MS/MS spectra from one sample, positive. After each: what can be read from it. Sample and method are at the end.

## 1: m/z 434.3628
81.070 31 C6H9+
85.065 15 C5H9O+
93.070 16 C7H9+
95.086 38 C7H11+
99.044 50 C5H7O2+
107.086 19 C8H11+
109.101 24 C8H13+
119.085 17 C9H11+
121.101 14
175.148 14 C13H19+
319.299 19 C22H39O+
381.316 31 C27H41O+ (loss of 2 H2O + NH3)
399.326 81 C27H43O2+ (loss of H2O + NH3)
417.336 100 C27H45O3+ (loss of NH3)
Call: The ion is C27H48NO3+. Eluted at 709 s.

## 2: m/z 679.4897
84.081 37 C5H10N+
95.086 13 C7H11+
97.101 12 C7H13+
109.101 32 C8H13+
137.132 35 C10H17+
147.113 12 C6H15N2O2+
153.091 16 C9H13O2+
175.148 19 C13H19+
249.185 55 C16H25O2+
267.195 100 C16H27O3+
395.290 26 C22H39N2O4+
413.301 98 C22H41N2O5+
661.479 21 C38H65N2O7+ (loss of H2O)
679.489 46 precursor
Call: Best ion formula, uncertain: C38H67N2O8+. Eluted at 706 s.

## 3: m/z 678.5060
84.081 47 C5H10N+
95.086 9 C7H11+
97.101 8 C7H13+
109.101 16 C8H13+
137.132 9 C10H17+
167.143 7 C11H19O+
175.148 13 C13H19+
211.169 9 C13H23O2+
249.185 19 C16H25O2+
267.195 100 C16H27O3+
332.258 9 C21H34NO2+
350.269 18 C21H36NO3+
412.317 11 C22H42N3O4+
661.478 47 C38H65N2O7+ (loss of NH3)
Call: Formula only (level 4): ion C38H68N3O7+; adduct uncertain. Eluted at 702 s.

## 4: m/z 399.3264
81.070 9 C6H9+
83.086 7 C6H11+
95.085 12 C7H11+
107.086 8 C8H11+
109.101 8 C8H13+
173.096 61 C12H13O+
175.112 30 C12H15O+
191.106 100 C12H15O2+
199.073 7
201.127 7 C14H17O+
215.143 9 C15H19O+
227.143 10 C16H19O+
381.315 63 C27H41O+ (loss of H2O)
399.326 61 precursor
Call: The ion is C27H43O2+. Likely class: Steroids and steroid derivatives. Eluted at 708 s.

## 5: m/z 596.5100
81.070 5 C6H9+
83.086 4 C6H11+
85.101 23 C6H13+
87.044 4 C4H7O2+
89.060 100
97.101 8 C7H13+
111.117 5 C8H15+
133.086 55
177.112 19
311.259 6 C19H35O3+
327.201 8 C14H31O8+
341.342 5
561.448 5
579.484 11 C32H67O8+ (loss of NH3)
Call: Likely formula C32H66O8 ([M+NH4]+, ion C32H70NO8+). Likely class: Organooxygen compounds. Eluted at 758 s.
Chance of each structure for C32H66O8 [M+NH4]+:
CCCCCCCCCCCCCCCCCCOCCOCCOCCOCCOCCOCCOCCO (51%)
none of these (49%)

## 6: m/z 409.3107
81.070 7 C6H9+
83.086 10 C6H11+
95.085 9 C7H11+
97.065 4 C6H9O+
109.101 7 C8H13+
111.080 6 C7H11O+
163.147 4
207.117 10 C16H15+
209.132 8 C16H17+
267.173 5
311.237 4 C22H31O+ (loss of C6H10O)
377.283 6 C27H37O+ (loss of CH4O)
391.299 13 C28H39O+ (loss of H2O)
409.310 100 precursor
Call: The ion is C28H41O2+. Likely class: Steroids and steroid derivatives. Eluted at 734 s.

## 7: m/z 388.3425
81.070 1
83.049 4
89.060 4
101.060 30 C5H9O2+
111.044 33 C6H7O2+
129.055 74 C6H9O3+
133.086 4
147.065 100 C6H11O4+
235.052 1
241.180 4
259.190 6 C14H27O4+
347.177 1
371.228 1
Call: The ion is C22H46NO4+. Likely class: Fatty Acyls. Eluted at 716 s.

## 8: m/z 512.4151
81.070 7 C6H9+
83.086 8 C6H11+
85.101 17 C6H13+
89.060 100 C4H9O2+
93.070 5 C7H9+
95.086 12 C7H11+
97.101 7 C7H13+
107.086 7 C8H11+
109.101 9 C8H13+
133.086 47
177.113 15 C8H17O4+
257.248 9 C16H33O2+
327.201 5 C14H31O8+
495.390 14 C26H55O8+ (loss of NH3)
Call: Likely formula C26H54O8 ([M+NH4]+, ion C26H58NO8+). Likely class: Organooxygen compounds. Eluted at 722 s.
Chance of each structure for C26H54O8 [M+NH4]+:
Dodecylheptaglycol, CCCCCCCCCCCCOCCOCCOCCOCCOCCOCCOCCO (30%)
none of these (70%)

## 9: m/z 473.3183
81.070 1
95.085 1
109.101 1
123.117 1
147.117 1
249.068 25 C13H14O3P+
305.130 47 C17H22O3P+
361.193 100 C21H30O3P+
417.255 34 C25H38O3P+ (loss of C4H8)
473.314 8 precursor
Call: Likely formula C29H45O3P ([M+H]+, ion C29H46O3P+). Likely class: Benzene and substituted derivatives. Eluted at 714 s.
Chance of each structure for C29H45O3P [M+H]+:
CC(C)(C)c1ccc(OP(C)(=O)Oc2ccc(C(C)(C)C)cc2C(C)(C)C)c(C(C)(C)C)c1 (25%)
bis(2,4-ditert-butylphenyl) methyl phosphite, COP(Oc1ccc(C(C)(C)C)cc1C(C)(C)C)Oc1ccc(C(C)(C)C)cc1C(C)(C)C (14%)
Cc1cc(C(C)(C)C)c(OP(O)Oc2ccc(C(C)(C)C)cc2C(C)(C)C)c(C(C)(C)C)c1 (11%)
none of these (50%)

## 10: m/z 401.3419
81.070 12 C6H9+
95.086 10 C7H11+
107.085 4 C8H11+
109.101 7 C8H13+
135.117 3 C10H15+
145.101 3 C11H13+
147.117 3 C11H15+
157.101 4 C12H13+
159.117 5 C12H15+
173.132 3 C13H17+
175.111 7 C12H15O+
365.320 8 C27H41+ (loss of 2 H2O)
383.332 10 C27H43O+ (loss of H2O)
401.341 100 precursor
Call: Putatively 7-Oxocholesterol (C27H44O2, [M+H]+): C12C(=O)C=C3CC(O)CCC3(C)C1CCC1(C)C(C(C)CCCC(C)C)CCC21 Ambiguous: Calcidiol (C=C1CCC(O)CC1=CC=C1CCCC2(C)C1CCC2C(C)CCCC(C)(C)O) fits too. Belongs to Steroids and steroid derivatives. Eluted at 735 s.

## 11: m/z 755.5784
84.044 21 C4H6NO+
102.055 14 C4H8NO2+
110.060 16 C6H8NO+
112.076 14 C6H10NO+
130.050 17 C5H8NO3+
148.060 29 C5H10NO4+
278.248 100 C18H32NO+
296.258 56 C18H34NO2+
408.274 31 C23H38NO5+
590.514 22 C37H68NO4+
608.522 12
719.562 15
737.565 37 C42H77N2O8+ (loss of H2O)
755.576 11 precursor
Call: Level 4: C42H78N2O9 | [M+H]+. Eluted at 755 s.

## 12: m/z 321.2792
83.086 5 C6H11+
85.065 4 C5H9O+
95.085 5 C7H11+
97.101 6 C7H13+
109.101 4 C8H13+
121.101 6
149.133 4 C11H17+
183.138 31 C11H19O2+
193.158 9 C13H21O+
223.168 4 C14H23O2+ (loss of C7H14)
249.221 20 C17H29O+ (loss of C4H8O)
251.201 9 C16H27O2+ (loss of C5H10)
265.216 17 C17H29O2+ (loss of C4H8)
321.279 100 precursor
Call: Likely formula C21H36O2 ([M+H]+, ion C21H37O2+). Eluted at 707 s.

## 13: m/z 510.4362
81.070 3
83.085 4
85.101 18 C6H13+
87.044 3
89.060 100
97.101 5 C7H13+
107.070 4 C4H11O3+
107.085 3
133.086 53
177.112 18
239.149 3
283.175 17 C12H27O7+
299.294 6
493.410 22 C27H57O7+ (loss of NH3)
Call: Likely formula C27H56O7 ([M+NH4]+, ion C27H60NO7+). Likely class: Organooxygen compounds. Eluted at 696 s.
Chance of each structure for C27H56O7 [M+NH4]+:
CCCCCCCCCCCCCCCOCCOCCOCCOCCOCCOCCO (50%)
none of these (50%)

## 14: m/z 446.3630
81.070 50 C6H9+
83.086 69 C6H11+
85.065 26 C5H9O+
95.085 42 C7H11+
99.044 65 C5H7O2+
107.086 33 C8H11+
109.101 38 C8H13+
121.101 32
125.133 35 C9H17+
287.201 60 C19H27O2+
305.210 49 C19H29O3+
393.316 25 C28H41O+ (loss of 2 H2O + NH3)
411.325 75 C28H43O2+ (loss of H2O + NH3)
429.336 100 C28H45O3+ (loss of NH3)
Call: The ion is C28H48NO3+. Eluted at 707 s.

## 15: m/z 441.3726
81.070 56 C6H9+
85.065 100 C5H9O+
95.086 89 C7H11+
107.085 50 C8H11+
109.101 62 C8H13+
119.085 34 C9H11+
121.101 44
123.117 47 C9H15+
133.101 35
135.117 37 C10H15+
159.117 32 C12H15+
198.990 89
217.195 51 C16H25+
423.368 45
Call: The ion is C30H49O2+. Eluted at 697 s.

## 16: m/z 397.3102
83.086 9 C6H11+
95.085 7 C7H11+
109.101 10 C8H13+
111.080 21 C7H11O+
167.143 24 C11H19O+
173.096 10 C12H13O+
179.143 8 C12H19O+
211.111 9 C15H15O+
229.122 19 C15H17O2+
257.189 7 C18H25O+
285.185 34 C19H25O2+
341.248 68 C23H33O2+ (loss of C4H8)
379.299 16 C27H39O+ (loss of H2O)
397.310 100 precursor
Call: Best ion formula, uncertain: C27H41O2+. Eluted at 713 s.

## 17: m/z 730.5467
81.070 6 C6H9+
83.086 3
93.070 3
95.086 7 C7H11+
97.101 3
109.101 4
121.101 3
135.117 3
244.227 13 C14H30NO2+
292.300 28 C20H38N+
310.310 26 C20H40NO+
518.493 8 C34H64NO2+
536.503 100 C34H66NO3+
554.514 22 C34H68NO4+
Call: Likely formula C40H75NO10 ([M+H]+, ion C40H76NO10+). Likely class: Sphingolipids. Eluted at 730 s.
Chance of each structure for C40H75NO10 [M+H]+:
CCCCCCC=CCCCCCCCCCC(O)C(COC1OC(C(=O)O)C(O)C(O)C1O)NC(=O)C(O)CCCCCCCCCCCC (45%)
none of these (55%)

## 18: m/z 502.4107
81.070 25 C6H9+
83.086 13 C6H11+
95.086 36 C7H11+
103.039 11 C4H7O3+
107.085 11 C8H11+
109.101 83 C8H13+
119.086 11 C9H11+
123.117 11 C9H15+
155.107 11 C9H15O2+
173.117 22 C9H17O3+
229.143 76 C12H21O4+
313.273 100 C19H37O3+
467.374 92 C28H51O5+ (loss of H2O + NH3)
502.409 14 precursor
Call: The ion is C28H56NO6+. Likely class: Glycerolipids. Eluted at 706 s.

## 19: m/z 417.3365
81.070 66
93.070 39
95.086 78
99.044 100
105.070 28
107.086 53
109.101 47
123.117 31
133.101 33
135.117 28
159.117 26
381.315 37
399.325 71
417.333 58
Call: No annotation. Eluted at 709 s.

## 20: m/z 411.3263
81.070 10 C6H9+
83.086 12 C6H11+
95.085 9 C7H11+
107.085 7 C8H11+
109.101 10 C8H13+
121.101 6
123.117 6 C9H15+
173.096 66 C12H13O+
175.112 21 C12H15O+
191.107 100 C12H15O2+
213.127 9 C15H17O+
215.143 9 C15H19O+
393.316 42 C28H41O+ (loss of H2O)
411.326 58 precursor
Call: The ion is C28H43O2+. Likely class: Steroids and steroid derivatives. Eluted at 706 s.

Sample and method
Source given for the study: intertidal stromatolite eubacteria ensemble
MS platform: Q Exactive
Run details: material: pool water (dissolved organic matter); method: C18 reverse phase, positive ESI, Q Exactive; site: S3; setting: stromatolite barrage pool
Project: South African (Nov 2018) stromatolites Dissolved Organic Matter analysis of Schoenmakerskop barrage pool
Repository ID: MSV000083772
